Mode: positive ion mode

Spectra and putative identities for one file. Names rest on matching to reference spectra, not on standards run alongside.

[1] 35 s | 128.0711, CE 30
High:
82.066 [C5H8N+ loss of CH2O2] 100.076 [C5H10NO+ loss of CO]
Mid:
55.936 57.071 [C4H9+ loss of C2HNO2] 83.050 [C5H7O+ loss of CH3NO] 86.956 111.045 [C6H7O2+ loss of NH3] 128.071 [C6H10NO2+ (precursor)]
Low:
55.055 [C4H7+ loss of C2H3NO2] 56.936 110.061 [C6H8NO+ loss of H2O] 118.036 124.953
Annotation: The ion is C6H10NO2+. Confidence 0.98.
Structure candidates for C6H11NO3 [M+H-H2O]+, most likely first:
- adipamic acid, NC(=O)CCCCC(=O)O (29%)
- not listed (71%)

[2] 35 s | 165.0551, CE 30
High:
123.044 [C7H7O2+ loss of C2H2O]
Mid:
69.034 [C4H5O+ loss of C5H4O2] 95.050 [C6H7O+ loss of C3H2O2] 107.061 119.050 [C8H7O+ loss of CH2O2] 147.044 [C9H7O2+ loss of H2O] 148.087
Low:
60.893 83.061 85.029 91.055 124.087 137.060 165.055 [C9H9O3+ (precursor)]
Annotation: The ion is C9H9O3+. Confidence 1.00.

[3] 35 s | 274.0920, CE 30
High:
97.029 [C5H5O2+ loss of C6H11NO5] 130.050 [C5H8NO3+ loss of C6H8O4] 238.071 [C11H12NO5+ loss of 2 H2O]
Mid:
109.029 [C6H5O2+ loss of C5H11NO5] 142.050 [C6H8NO3+ loss of C5H8O4] 192.065 226.071 256.082 [C11H14NO6+ loss of H2O]
Low:
84.045 [C4H6NO+ loss of C7H10O6] 113.041 114.055 [C5H8NO2+ loss of C6H8O5] 127.040 [C6H7O3+ loss of C5H9NO4] 129.011 145.061 154.050 [C7H8NO3+ loss of C4H8O4] 164.070 175.060 196.061 208.061 [C10H10NO4+ loss of CH6O3] 210.077 [C10H12NO4+ loss of CH2O2 + H2O] 238.094 274.089
Annotation: The ion is C11H16NO7+. Likely class: Carboxylic acids and derivatives. Confidence 0.99.
Structure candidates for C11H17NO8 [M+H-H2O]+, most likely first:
- N-Fructosyl pyroglutamate, O=C(O)C1CCC(=O)N1CC1(O)OC(CO)C(O)C1O (12%)
- O=C(O)C1CCC(=O)N1CC1(O)OCC(O)C(O)C1O (7%)
- O=C(CN1C(=O)CCC1C(=O)O)C(O)C(O)C(O)CO (4%)
- not listed (77%)

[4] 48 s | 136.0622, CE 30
High:
136.062 [C5H6N5+ (precursor)]
Low:
91.055 94.041 [C4H4N3+ loss of CH2N2] 119.036 [C5H3N4+ loss of NH3] 119.049
Annotation: The ion is C5H6N5+. Likely class: Imidazopyrimidines. Confidence 1.00.

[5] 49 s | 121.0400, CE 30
High:
93.046 [C5H5N2+ loss of CO] 121.040 [C6H5N2O+ (precursor)]
Low:
66.035 [C4H4N+ loss of C2HNO] 72.973 98.020
Annotation: The ion is C6H5N2O+. Confidence 1.00.
Structure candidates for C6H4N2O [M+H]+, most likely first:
- 2-formylpyrrole-1-carbonitrile, N#Cn1cccc1C=O (4%)
- pyrrolo[1,2-a]imidazol-5-one, O=C1C=Cc2nccn21 (4%)
- 5-formyl-1H-pyrrole-2-carbonitrile, N#Cc1ccc(C=O)[nH]1 (4%)
- not listed (88%)

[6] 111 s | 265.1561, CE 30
High:
177.055 [C10H9O3+ feruloyl acylium]
Mid:
89.108 [C4H13N2+ loss of C10H8O3] 145.028 [C9H5O2+ loss of C5H16N2O]
Low:
53.930 72.082 [C4H10N+ loss of C10H11NO3] 125.027 148.994 171.004 177.030 248.127
Annotation: [M+H]+, C14H20N2O3, c1(C=CC(=O)NCCCCN)ccc(O)c(OC)c1, Feruloylputrescine [level 2]

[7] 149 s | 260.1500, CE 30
High:
133.101 [C10H13+ loss of C2H9NO5] 151.112 [C10H15O+ loss of C2H7NO4] 161.097 [C11H13O+ loss of CH9NO4] 179.108 [C11H15O2+ loss of CH7NO3] 197.118 [C11H17O3+ loss of CH5NO2]
Mid:
63.024 [C5H3+ loss of C7H19NO5] 65.001 67.055 [C5H7+ loss of C7H15NO5] 81.071 [C6H9+ loss of C6H13NO5] 91.055 [C7H7+ loss of C5H15NO5] 93.070 [C7H9+ loss of C5H13NO5] 96.865 107.049 [C7H7O+ loss of C5H15NO4] 107.086 [C8H11+ loss of C4H11NO5] 119.086 [C9H11+ loss of C3H11NO5] 123.117 [C9H15+ loss of C3H7NO5] 137.097 [C9H13O+ loss of C3H9NO4] 143.086 [C11H11+ loss of CH11NO5] 189.091 [C12H13O2+ loss of H9NO3] 243.123 [C12H19O5+ loss of NH3]
Annotation: The ion is C12H22NO5+. Confidence 1.00.

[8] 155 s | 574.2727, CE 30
High:
73.029 [C3H5O2+] 85.029 [C4H5O2+] 97.029 [C5H5O2+] 115.039 [C5H7O3+] 127.039 [C6H7O3+] 145.050 [C6H9O4+]
Mid:
69.034 [C4H5O+] 133.050 [C5H9O4+] 163.060 [C6H11O5+]
Low:
57.034 [C3H5O+] 61.029 [C2H5O2+] 83.086 [C6H11+] 91.040 [C3H7O3+] 96.864 109.029 [C6H5O2+] 193.888 223.060 240.029 241.071 494.402 512.599 555.837
Annotation: Ion C23H44NO15+, likely [M+NH4]+ of C23H40O15; structure open. Confidence 0.96.

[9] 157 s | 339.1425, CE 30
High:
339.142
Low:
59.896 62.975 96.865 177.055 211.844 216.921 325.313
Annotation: No confident match or formula.

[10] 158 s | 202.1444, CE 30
High:
71.050 [C4H7O+ loss of C6H13NO2] 121.102 [C9H13+ loss of CH7NO3] 125.097 [C8H13O+ loss of C2H7NO2] 139.112 [C9H15O+ loss of CH5NO2] 149.097 [C10H13O+ loss of 2 H2O + NH3]
Mid:
81.071 [C6H9+ loss of C4H11NO3] 85.029 [C4H5O2+ loss of C6H15NO] 93.071 [C7H9+ loss of C3H11NO3] 96.863 107.086 [C8H11+ loss of C2H9NO3] 167.107 [C10H15O2+ loss of H2O + NH3] 185.118 [C10H17O3+ loss of NH3]
Low:
60.082 67.957 77.895 79.055 [C6H7+ loss of C4H13NO3] 80.108 95.086 [C7H11+ loss of C3H9NO3] 96.869 125.089 131.086 [C10H11+ loss of H9NO3] 143.035
Annotation: Ion C10H20NO3+, likely [M+NH4]+ of C10H16O3; structure open. Confidence 0.95.

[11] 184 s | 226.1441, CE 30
High:
107.050 [C7H7O+ loss of C5H13NO2] 135.117 [C10H15+ loss of C2H5NO3] 145.102 [C11H13+ loss of CH7NO3] 163.112 [C11H15O+ loss of CH5NO2] 191.107 [C12H15O2+ loss of H2O + NH3]
Mid:
90.977 95.086 [C7H11+ loss of C5H9NO3] 131.086 [C10H11+ loss of C2H9NO3] 149.096 [C10H13O+ loss of C2H7NO2] 173.097 [C12H13O+ loss of 2 H2O + NH3] 181.123 [C11H17O2+ loss of CH3NO]
Low:
69.979 79.055 [C6H7+ loss of C6H13NO3] 81.071 [C6H9+ loss of C6H11NO3] 97.066 [C6H9O+ loss of C6H11NO2] 103.128 107.086 [C8H11+ loss of C4H9NO3] 119.087 [C9H11+ loss of C3H9NO3] 121.102 [C9H13+ loss of C3H7NO3]
Annotation: The ion is C12H20NO3+. Confidence 1.00.

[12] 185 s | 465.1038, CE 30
High:
303.050
Mid:
85.029 [C4H5O2+]
Low:
97.029 [C5H5O2+] 127.039 [C6H7O3+]
Annotation: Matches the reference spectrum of Hyperoside. Formula C21H20O12, ion [M+H]+, structure O=c1c(OC2OC(CO)C(O)C(O)C2O)c(-c2ccc(O)c(O)c2)oc2cc(O)cc(O)c12. Ambiguous: Isoquercitroside (O=c1c(OC2OC(C(O)CO)C(O)C2O)c(-c2ccc(O)c(O)c2)oc2cc(O)cc(O)c12) fits too.

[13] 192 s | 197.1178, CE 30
High:
135.117 [C10H15+ loss of CH2O3] 179.107 [C11H15O2+ loss of H2O] 197.117 [C11H17O3+ (precursor)]
Mid:
107.086 [C8H11+ loss of C3H6O3] 133.101 [C10H13+ loss of CH2O2 + H2O] 161.096 [C11H13O+ loss of 2 H2O]
Low:
61.015 81.072 81.106 93.071 [C7H9+ loss of C4H8O3] 95.086 [C7H11+ loss of C4H6O3] 109.102 [C8H13+ loss of C3H4O3] 121.065 [C8H9O+ loss of C3H8O2] 137.096 [C9H13O+ loss of C2H4O2] 141.105 151.111 164.020
Annotation: C11H16O3, seen as [M+H]+. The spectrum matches Loliolide, CC1(C)CC(O)CC2(C)OC(=O)C=C12 (MSI level 2). Compound class: Benzofurans.

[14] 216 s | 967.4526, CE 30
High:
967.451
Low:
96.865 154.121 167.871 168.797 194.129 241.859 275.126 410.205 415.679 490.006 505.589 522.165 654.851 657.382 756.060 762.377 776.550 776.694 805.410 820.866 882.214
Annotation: No confident match or formula.

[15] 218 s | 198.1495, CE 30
High:
85.029 [C4H5O2+ loss of C7H15N] 119.086 [C9H11+ loss of C2H9NO2] 121.102 [C9H13+ loss of C2H7NO2] 139.112 [C9H15O+ loss of C2H5NO] 163.112 [C11H15O+ loss of H2O + NH3] 181.123 [C11H17O2+ loss of NH3]
Mid:
71.050 [C4H7O+ loss of C7H13NO] 83.050 [C5H7O+ loss of C6H13NO] 95.086 [C7H11+ loss of C4H9NO2] 97.066 [C6H9O+ loss of C5H11NO] 99.045 [C5H7O2+ loss of C6H13N] 123.081 [C8H11O+ loss of C3H9NO] 135.117 [C10H15+ loss of CH5NO2] 145.101 [C11H13+ loss of 2 H2O + NH3]
Low:
79.055 [C6H7+ loss of C5H13NO2]
Annotation: Tentative composition C11H20NO2+. Confidence 0.90.

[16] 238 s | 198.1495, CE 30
High:
135.117 [C10H15+ loss of CH5NO2]
Mid:
67.055 [C5H7+ loss of C6H13NO2] 69.071 [C5H9+ loss of C6H11NO2] 79.055 [C6H7+ loss of C5H13NO2] 81.071 [C6H9+ loss of C5H11NO2] 93.071 [C7H9+ loss of C4H11NO2] 97.066 [C6H9O+ loss of C5H11NO] 107.086 [C8H11+ loss of C3H9NO2] 121.102 [C9H13+ loss of C2H7NO2] 145.102 [C11H13+ loss of 2 H2O + NH3] 163.112 [C11H15O+ loss of H2O + NH3] 181.123 [C11H17O2+ loss of NH3]
Low:
57.035 [C3H5O+ loss of C8H15NO] 71.014 [C3H3O2+ loss of C8H17N] 83.050 [C5H7O+ loss of C6H13NO] 85.066 [C5H9O+ loss of C6H11NO] 97.102 [C7H13+ loss of C4H7NO2] 109.102 [C8H13+ loss of C3H7NO2] 119.086 [C9H11+ loss of C2H9NO2] 137.097 [C9H13O+ loss of C2H7NO] 153.128 [C10H17O+ loss of CH3NO] 198.149 [C11H20NO2+ (precursor)]
Annotation: Tentative composition C11H20NO2+. Confidence 0.88.

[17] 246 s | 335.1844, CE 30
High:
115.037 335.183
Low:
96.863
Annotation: No annotation.

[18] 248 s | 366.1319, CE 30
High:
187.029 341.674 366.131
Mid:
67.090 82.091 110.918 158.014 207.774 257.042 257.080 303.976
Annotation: Unassigned.

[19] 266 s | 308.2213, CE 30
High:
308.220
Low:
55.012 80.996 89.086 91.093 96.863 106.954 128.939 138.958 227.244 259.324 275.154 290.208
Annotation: Not annotated.

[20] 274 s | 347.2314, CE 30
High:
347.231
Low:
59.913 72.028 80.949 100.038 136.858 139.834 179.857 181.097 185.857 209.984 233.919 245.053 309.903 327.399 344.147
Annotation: No confident match or formula.

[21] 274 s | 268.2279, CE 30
High:
59.995 71.086 [C5H11+ loss of C11H19NO2] 81.071 [C6H9+ loss of C10H21NO2] 99.081 [C6H11O+ loss of C10H19NO] 107.086 [C8H11+ loss of C8H19NO2] 121.102 [C9H13+ loss of C7H17NO2] 135.117 [C10H15+ loss of C6H15NO2] 139.112 [C9H15O+ loss of C7H15NO] 205.195 [C15H25+ loss of CH5NO2] 251.201 [C16H27O2+ loss of NH3]
Mid:
67.055 [C5H7+] 69.071 [C5H9+ loss of C11H21NO2] 93.071 [C7H9+ loss of C9H21NO2] 95.086 [C7H11+ loss of C9H19NO2] 96.862 96.868 109.102 [C8H13+ loss of C8H17NO2] 123.118 [C9H15+ loss of C7H15NO2] 149.133 [C11H17+ loss of C5H13NO2] 153.128 [C10H17O+ loss of C6H13NO] 215.180 [C16H23+ loss of 2 H2O + NH3] 233.191 [C16H25O+ loss of H2O + NH3]
Annotation: The ion is C16H30NO2+. Confidence 0.97.

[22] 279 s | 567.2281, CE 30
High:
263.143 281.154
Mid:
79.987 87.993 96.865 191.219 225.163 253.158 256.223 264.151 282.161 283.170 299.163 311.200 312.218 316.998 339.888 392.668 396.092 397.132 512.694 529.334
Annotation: No annotation.

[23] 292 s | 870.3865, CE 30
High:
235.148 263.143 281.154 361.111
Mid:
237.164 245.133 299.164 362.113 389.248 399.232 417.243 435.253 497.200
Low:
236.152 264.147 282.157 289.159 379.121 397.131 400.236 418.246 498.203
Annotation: Not annotated.

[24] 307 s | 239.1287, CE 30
High:
105.034 [C7H5O+ loss of C6H14O3] 163.076 [C10H11O2+ loss of C3H8O2]
Mid:
59.050 [C3H7O+ loss of C10H12O3] 89.060 [C4H9O2+ loss of C9H10O2]
Low:
90.977 96.864 133.086 [C6H13O3+ loss of C7H6O]
Annotation: Ion C13H19O4+, likely [M+H]+ of C13H18O4; structure open. Confidence 0.96.
Structure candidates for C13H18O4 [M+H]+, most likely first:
- 2-[2-(2-methoxyethoxy)ethoxy]-1-phenylethanone, COCCOCCOCC(=O)c1ccccc1 (14%)
- 1-(2-hydroxypropoxy)propan-2-yl benzoate, CC(O)COCC(C)OC(=O)c1ccccc1 (9%)
- not listed (77%)

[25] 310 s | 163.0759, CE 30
High:
105.034 [C7H5O+ loss of C3H6O]
Mid:
163.076 [C10H11O2+ (precursor)]
Annotation: The ion is C10H11O2+. May be an in-source fragment. Confidence 0.97.
